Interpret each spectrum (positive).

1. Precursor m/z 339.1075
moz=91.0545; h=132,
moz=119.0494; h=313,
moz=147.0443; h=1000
The ion is C16H19O8+. Confidence 1.00. Elutes at 385 s.

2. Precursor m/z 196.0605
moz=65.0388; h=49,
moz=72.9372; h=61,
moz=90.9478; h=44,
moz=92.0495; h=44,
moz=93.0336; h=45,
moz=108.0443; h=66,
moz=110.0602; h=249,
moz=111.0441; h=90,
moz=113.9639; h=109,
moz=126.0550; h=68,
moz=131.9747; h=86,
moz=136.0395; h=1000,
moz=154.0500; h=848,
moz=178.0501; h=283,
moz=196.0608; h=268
C9H10NO4+; most likely C9H9NO4 as [M+H]+. No structure assigned. Likely class: Benzene and substituted derivatives. Confidence 1.00. Elutes at 387 s.
Ranked candidates for C9H9NO4 [M+H]+: 3-Acetamido-4-hydroxybenzoic acid, CC(=O)Nc1cc(C(=O)O)ccc1O: 0.33; 4-acetamido-3-hydroxybenzoic acid, CC(=O)Nc1ccc(C(=O)O)cc1O: 0.04; something else: 0.63

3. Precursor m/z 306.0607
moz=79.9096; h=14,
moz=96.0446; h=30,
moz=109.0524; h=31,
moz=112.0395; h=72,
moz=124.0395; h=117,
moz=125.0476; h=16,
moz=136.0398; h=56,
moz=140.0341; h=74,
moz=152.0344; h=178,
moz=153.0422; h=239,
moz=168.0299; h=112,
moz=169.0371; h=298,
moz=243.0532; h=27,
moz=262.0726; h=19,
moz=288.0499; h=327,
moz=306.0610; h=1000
Level 4: C14H11NO7 | [M+H]+. Elutes at 428 s.

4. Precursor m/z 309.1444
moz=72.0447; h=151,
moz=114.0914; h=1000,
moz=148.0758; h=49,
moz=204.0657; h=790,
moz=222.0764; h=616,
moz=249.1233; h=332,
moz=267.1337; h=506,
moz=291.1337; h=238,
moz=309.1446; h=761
C15H21N2O5+; most likely C15H20N2O5 as [M+H]+. No structure assigned. Confidence 0.94. Elutes at 470 s.

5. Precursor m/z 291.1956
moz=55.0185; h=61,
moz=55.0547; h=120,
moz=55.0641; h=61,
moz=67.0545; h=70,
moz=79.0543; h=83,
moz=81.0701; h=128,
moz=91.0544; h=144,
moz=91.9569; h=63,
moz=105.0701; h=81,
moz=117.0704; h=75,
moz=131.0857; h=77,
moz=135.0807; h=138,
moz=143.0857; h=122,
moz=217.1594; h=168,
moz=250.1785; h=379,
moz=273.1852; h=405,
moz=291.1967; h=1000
The ion is C18H27O3+. Confidence 1.00. Elutes at 1006 s.

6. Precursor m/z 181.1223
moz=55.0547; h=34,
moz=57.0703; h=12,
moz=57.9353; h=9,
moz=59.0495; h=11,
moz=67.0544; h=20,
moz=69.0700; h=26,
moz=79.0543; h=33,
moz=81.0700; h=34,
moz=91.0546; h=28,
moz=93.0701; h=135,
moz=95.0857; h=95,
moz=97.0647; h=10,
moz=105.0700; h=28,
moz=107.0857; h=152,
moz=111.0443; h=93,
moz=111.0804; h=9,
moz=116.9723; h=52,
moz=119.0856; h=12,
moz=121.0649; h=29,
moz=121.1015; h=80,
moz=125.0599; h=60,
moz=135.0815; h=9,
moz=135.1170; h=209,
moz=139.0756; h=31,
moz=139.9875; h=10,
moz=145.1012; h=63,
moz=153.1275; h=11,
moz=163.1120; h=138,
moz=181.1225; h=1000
Dihydroactinidiolide, C11H16O2, [M+H]+, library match (level 2). SMILES CC1(C)CCCC2(C)OC(=O)C=C12. Compound class: Organoheterocyclic compounds / Benzofurans. Elutes at 1013 s.

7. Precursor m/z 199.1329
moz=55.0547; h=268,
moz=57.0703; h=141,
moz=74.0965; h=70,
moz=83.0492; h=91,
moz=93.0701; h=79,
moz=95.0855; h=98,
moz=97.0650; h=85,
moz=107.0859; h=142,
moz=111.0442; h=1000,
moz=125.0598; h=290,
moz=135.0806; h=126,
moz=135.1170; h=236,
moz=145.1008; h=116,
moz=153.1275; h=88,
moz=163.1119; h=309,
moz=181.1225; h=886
The ion is C11H19O3+. Confidence 1.00. Elutes at 1014 s.

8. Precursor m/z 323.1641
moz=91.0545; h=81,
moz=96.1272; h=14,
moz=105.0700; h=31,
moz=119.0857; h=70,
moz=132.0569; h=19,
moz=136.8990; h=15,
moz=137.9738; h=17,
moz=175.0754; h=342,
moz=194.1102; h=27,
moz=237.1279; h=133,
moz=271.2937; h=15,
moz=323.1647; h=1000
The ion is C21H23O3+. Confidence 0.99. Elutes at 1063 s.

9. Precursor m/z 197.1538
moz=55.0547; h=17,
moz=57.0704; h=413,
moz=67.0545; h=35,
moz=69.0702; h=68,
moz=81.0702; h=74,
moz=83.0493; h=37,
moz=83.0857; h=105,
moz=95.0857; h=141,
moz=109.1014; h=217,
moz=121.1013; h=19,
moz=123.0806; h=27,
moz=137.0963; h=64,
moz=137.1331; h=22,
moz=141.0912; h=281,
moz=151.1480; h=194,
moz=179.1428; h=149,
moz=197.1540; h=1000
C12H21O2+; most likely C12H20O2 as [M+H]+. No structure assigned. Confidence 0.96. Elutes at 1085 s.
Ranked candidates for C12H20O2 [M+H]+: 3,4,5-Trimethyl-5-pentyl-5H-furan-2-one, CCCCCC1(C)OC(=O)C(C)=C1C: 0.05; 5-(2,2-dimethylpropyl)-2,2,4-trimethylfuran-3-one, CC1=C(CC(C)(C)C)OC(C)(C)C1=O: 0.04; 2,4-ditert-butyl-2H-furan-5-one, CC(C)(C)C1=CC(C(C)(C)C)OC1=O: 0.03; 2,3-ditert-butyl-2H-furan-5-one, CC(C)(C)C1=CC(=O)OC1C(C)(C)C: 0.03; something else: 0.85

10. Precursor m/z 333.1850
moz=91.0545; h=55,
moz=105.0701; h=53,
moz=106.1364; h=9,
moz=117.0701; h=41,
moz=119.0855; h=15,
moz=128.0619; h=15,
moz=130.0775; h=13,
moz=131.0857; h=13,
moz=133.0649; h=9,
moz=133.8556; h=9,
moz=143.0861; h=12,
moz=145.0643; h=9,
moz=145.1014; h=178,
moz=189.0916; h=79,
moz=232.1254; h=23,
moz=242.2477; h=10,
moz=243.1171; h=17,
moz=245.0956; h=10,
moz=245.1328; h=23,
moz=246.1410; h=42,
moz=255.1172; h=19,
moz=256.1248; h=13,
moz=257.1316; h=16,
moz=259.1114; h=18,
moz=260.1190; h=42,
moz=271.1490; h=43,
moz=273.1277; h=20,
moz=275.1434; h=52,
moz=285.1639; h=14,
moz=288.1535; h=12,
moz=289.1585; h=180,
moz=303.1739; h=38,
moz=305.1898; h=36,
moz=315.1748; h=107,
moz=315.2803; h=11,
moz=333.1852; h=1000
The ion is C23H25O2+. Confidence 0.90. Elutes at 1088 s.

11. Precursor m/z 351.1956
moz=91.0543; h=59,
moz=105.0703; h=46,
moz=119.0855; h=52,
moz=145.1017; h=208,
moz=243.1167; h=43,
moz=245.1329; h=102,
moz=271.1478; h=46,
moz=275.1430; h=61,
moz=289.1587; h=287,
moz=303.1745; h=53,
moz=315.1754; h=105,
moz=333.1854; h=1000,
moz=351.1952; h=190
The ion is C23H27O3+. Confidence 0.93. Elutes at 1089 s.

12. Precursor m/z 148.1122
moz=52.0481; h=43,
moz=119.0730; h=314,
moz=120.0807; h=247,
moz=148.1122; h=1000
C10H14N+; most likely C10H13N as [M+H]+. No structure assigned. Confidence 0.94. Elutes at 1091 s.
Ranked candidates for C10H13N [M+H]+: 1-(4-ethylphenyl)aziridine, CCc1ccc(N2CC2)cc1: 0.06; 1-(3-ethylphenyl)aziridine, CCc1cccc(N2CC2)c1: 0.06; 1-(2-ethylphenyl)aziridine, CCc1ccccc1N1CC1: 0.05; something else: 0.83

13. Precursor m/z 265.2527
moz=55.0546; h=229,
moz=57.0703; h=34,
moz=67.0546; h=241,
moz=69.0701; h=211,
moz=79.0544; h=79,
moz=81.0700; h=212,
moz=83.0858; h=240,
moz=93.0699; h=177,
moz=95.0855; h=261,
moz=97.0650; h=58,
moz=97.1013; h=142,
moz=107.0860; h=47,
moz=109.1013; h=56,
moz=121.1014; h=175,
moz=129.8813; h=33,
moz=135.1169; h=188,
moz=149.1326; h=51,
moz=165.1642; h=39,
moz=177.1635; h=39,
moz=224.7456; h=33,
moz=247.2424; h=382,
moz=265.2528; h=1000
FA 18:1, C18H34O2, [M+H-H2O]+ (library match). Compound class: fatty acid. Elutes at 1096 s.

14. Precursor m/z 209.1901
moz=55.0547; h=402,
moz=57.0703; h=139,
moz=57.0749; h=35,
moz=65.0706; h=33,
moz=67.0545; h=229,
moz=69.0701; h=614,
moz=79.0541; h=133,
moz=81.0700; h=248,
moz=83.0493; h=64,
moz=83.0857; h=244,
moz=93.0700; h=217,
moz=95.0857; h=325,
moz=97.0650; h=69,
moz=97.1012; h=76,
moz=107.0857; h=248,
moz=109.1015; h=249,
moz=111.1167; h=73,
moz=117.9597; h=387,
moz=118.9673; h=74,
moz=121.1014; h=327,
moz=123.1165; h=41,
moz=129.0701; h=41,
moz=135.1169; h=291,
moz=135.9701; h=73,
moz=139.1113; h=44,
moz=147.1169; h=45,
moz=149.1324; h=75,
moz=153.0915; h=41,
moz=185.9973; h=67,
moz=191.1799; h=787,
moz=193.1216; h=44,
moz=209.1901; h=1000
The ion is C14H25O+. Confidence 1.00. Elutes at 1102 s.

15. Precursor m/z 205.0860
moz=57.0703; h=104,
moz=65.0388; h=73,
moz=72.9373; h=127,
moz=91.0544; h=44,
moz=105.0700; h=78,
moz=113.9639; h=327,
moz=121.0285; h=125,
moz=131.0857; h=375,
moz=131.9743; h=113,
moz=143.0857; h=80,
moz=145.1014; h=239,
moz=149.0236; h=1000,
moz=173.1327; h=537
The ion is C12H13O3+. Confidence 0.99. Elutes at 1121 s.
Ranked candidates for C12H14O4 [M+H-H2O]+: Monobutyl phthalate, CCCCOC(=O)c1ccccc1C(=O)O: 0.09; Diethyl phthalate, CCOC(=O)c1ccccc1C(=O)OCC: 0.03; something else: 0.88

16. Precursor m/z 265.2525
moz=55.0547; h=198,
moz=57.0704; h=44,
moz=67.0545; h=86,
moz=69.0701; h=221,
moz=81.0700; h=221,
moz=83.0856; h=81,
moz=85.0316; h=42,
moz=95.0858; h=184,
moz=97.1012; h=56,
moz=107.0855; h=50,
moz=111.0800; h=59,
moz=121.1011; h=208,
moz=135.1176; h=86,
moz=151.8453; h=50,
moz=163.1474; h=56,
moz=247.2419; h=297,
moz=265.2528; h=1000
The ion is C18H33O+. Likely class: Fatty Acyls. Confidence 1.00. Elutes at 1140 s.

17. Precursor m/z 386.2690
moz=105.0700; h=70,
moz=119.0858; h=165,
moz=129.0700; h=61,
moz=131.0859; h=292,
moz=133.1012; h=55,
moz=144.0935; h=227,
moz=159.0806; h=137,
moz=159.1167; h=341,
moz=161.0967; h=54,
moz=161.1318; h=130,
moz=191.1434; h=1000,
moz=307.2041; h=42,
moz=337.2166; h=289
C24H36NO3+; most likely C24H32O3 as [M+NH4]+. No structure assigned. Confidence 0.95. Elutes at 1155 s.

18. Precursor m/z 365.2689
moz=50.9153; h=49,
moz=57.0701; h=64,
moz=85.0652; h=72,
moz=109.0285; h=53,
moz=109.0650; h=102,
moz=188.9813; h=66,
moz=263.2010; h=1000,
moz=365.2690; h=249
The ion is C22H37O4+. Confidence 0.95. Elutes at 1174 s.

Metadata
Species: Camellia sinensis
Instrument: Thermo Q-Exactive Focus
Preparation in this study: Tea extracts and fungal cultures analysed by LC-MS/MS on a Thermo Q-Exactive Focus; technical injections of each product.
Sample metadata: factory: Guangxi Hezhou Tianzhou Tea Industry Co. Ltd; material: dark tea leaves; time: 1 years storage; treatment: Hezhou rice pudding tea
Project: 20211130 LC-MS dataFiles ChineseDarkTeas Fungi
Keywords: Chinese dark teas, fungi
